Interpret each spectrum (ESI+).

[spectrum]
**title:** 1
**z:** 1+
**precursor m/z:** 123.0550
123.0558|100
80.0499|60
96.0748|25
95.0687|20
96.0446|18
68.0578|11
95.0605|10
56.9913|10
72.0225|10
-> Nicotinamide, NC(=O)c1cccnc1; C6H6N2O, [M+H]+. No standard was run. It comes off at 28.7 min. CE 53.
Ranked candidates for C6H6N2O [M+H]+: Nicotinamide, NC(=O)c1cccnc1 0.91 | none of these 0.09
Fragment ions: m/z 123.0558 C6H7N2O+ (precursor) | m/z 96.0446 C5H6NO+ | m/z 95.0605 C5H7N2+ | m/z 80.0499 C5H6N+

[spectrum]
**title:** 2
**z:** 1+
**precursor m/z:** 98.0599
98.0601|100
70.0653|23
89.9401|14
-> Ion formula C5H8NO+; adduct and structure open. This ion alone may not settle the call. It comes off at 28.9 min. CE 53.
Fragment ions: m/z 98.0601 C5H8NO+ (precursor) | m/z 70.0653 C4H8N+

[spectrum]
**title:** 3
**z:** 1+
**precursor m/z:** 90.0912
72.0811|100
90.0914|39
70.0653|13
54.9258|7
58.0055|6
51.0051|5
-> Ion C4H12NO+, likely [M+H]+ of C4H11NO; structure open. It comes off at 28.9 min. CE 53.
Ranked candidates for C4H11NO [M+H]+: Dimethylethanolamine, CN(C)CCO 0.41 | 2-(ethylamino)ethanol, CCNCCO 0.10 | 3-hydroxypropyl(methanidyl)azanium, [CH2-][NH2+]CCCO 0.05 | none of these 0.44
Fragment ions: m/z 90.0914 C4H12NO+ (precursor) | m/z 72.0811 C4H10N+

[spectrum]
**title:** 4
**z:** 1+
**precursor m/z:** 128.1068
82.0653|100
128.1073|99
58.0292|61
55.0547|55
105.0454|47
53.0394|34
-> Ion formula C7H14NO+; adduct and structure open. It comes off at 28.9 min. CE 53.
Ranked candidates for C7H13NO [M+H]+: N-(5-methylhex-4-en-3-ylidene)hydroxylamine, CCC(C=C(C)C)=NO 0.06 | 1,5-dimethylpiperidin-2-one, CC1CCC(=O)N(C)C1 0.05 | none of these 0.89
Fragment ions: m/z 128.1073 C7H14NO+ (precursor) | m/z 82.0653 C5H8N+ | m/z 58.0292 C2H4NO+ | m/z 55.0547 C4H7+ | m/z 53.0394 C4H5+

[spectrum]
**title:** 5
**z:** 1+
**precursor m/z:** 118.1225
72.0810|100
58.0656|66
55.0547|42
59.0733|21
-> Ion formula C6H16NO+; adduct and structure open. It comes off at 29.7 min. CE 53.
Ranked candidates for C6H16NO [M]+: 2-methylcholine, CC(O)C[N+](C)(C)C 0.10 | none of these 0.90
Fragment ions: m/z 72.0810 C4H10N+ | m/z 58.0656 C3H8N+ | m/z 55.0547 C4H7+

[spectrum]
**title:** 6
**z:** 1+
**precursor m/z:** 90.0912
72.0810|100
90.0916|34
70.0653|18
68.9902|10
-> Ion C4H12NO+, likely [M+H]+ of C4H11NO; structure open. It comes off at 30.1 min. CE 53.
Ranked candidates for C4H11NO [M+H]+: Dimethylethanolamine, CN(C)CCO 0.41 | 2-(ethylamino)ethanol, CCNCCO 0.10 | propan-2-yloxymethanamine, CC(C)OCN 0.03 | none of these 0.46
Fragment ions: m/z 90.0916 C4H12NO+ (precursor) | m/z 72.0810 C4H10N+

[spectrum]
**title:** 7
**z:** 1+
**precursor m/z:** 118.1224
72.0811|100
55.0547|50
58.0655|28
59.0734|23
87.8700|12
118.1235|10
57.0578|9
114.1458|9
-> Ion formula C6H16NO+; adduct and structure open. Class: Organonitrogen compounds. It comes off at 30.5 min. CE 53.
Ranked candidates for C6H16NO [M]+: 2-methylcholine, CC(O)C[N+](C)(C)C 0.10 | none of these 0.90
Fragment ions: m/z 118.1235 C6H16NO+ (precursor) | m/z 72.0811 C4H10N+ | m/z 58.0655 C3H8N+ | m/z 55.0547 C4H7+

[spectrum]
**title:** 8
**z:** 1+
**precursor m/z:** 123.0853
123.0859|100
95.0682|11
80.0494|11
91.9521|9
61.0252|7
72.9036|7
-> No confident match or formula. It comes off at 30.7 min. CE 53.

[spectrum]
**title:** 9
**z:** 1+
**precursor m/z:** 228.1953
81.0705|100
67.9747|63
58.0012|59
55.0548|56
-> Ion formula C13H26NO2+; adduct and structure open. It comes off at 31.7 min. CE 53.
Fragment ions: m/z 81.0705 C6H9+ | m/z 55.0548 C4H7+

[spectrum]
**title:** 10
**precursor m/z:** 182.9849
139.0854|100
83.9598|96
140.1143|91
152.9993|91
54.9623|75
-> No confident match or formula. It comes off at 31.8 min. CE 53.

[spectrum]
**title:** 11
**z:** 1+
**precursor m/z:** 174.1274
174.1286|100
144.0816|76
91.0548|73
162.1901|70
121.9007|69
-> Ion formula C12H16N+; adduct and structure open. It comes off at 32.2 min. CE 53.
Ranked candidates for C12H15N [M+H]+: 3,5,5-trimethyl-1H-cyclohepta[b]pyrrole, Cc1c[nH]c2c1=CC(C)(C)C=CC=2 0.25 | C#CCNC(C)Cc1ccccc1 0.13 | 10,11-dimethyl-4-azatricyclo[7.1.1.03,7]undeca-2,5,7-triene, CC1C2C=c3cc[nH]c3=CC1C2C 0.03 | none of these 0.59
Fragment ions: m/z 174.1286 C12H16N+ (precursor) | m/z 144.0816 C10H10N+ | m/z 91.0548 C7H7+

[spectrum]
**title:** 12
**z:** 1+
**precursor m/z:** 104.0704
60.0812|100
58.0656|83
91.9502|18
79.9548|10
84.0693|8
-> Ion C4H10NO2+, likely [M+H]+ of C4H9NO2; structure open. It comes off at 32.7 min. CE 53.
Ranked candidates for C4H9NO2 [M+H]+: N-Ethylglycine, CCNCC(=O)O 0.33 | Dimethylglycine, CN(C)CC(=O)O 0.10 | 2-aminobutyric acid, CCC(N)C(=O)O 0.06 | Methyl L-alaninate, COC(=O)C(C)N 0.05 | none of these 0.46
Fragment ions: m/z 60.0812 C3H10N+ | m/z 58.0656 C3H8N+

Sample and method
Species: Rattus norvegicus
Acquired on: Thermo Q Exactive Orbitrap
Time: 3 weeks treatment
Treatment: vehicle (saline)
Material: serum
Health: control (group housed)
This injection: chromatography: HILIC; SeQuant ZIC-HILIC (150 x 2.1mm,5um); group: Control
Dataset: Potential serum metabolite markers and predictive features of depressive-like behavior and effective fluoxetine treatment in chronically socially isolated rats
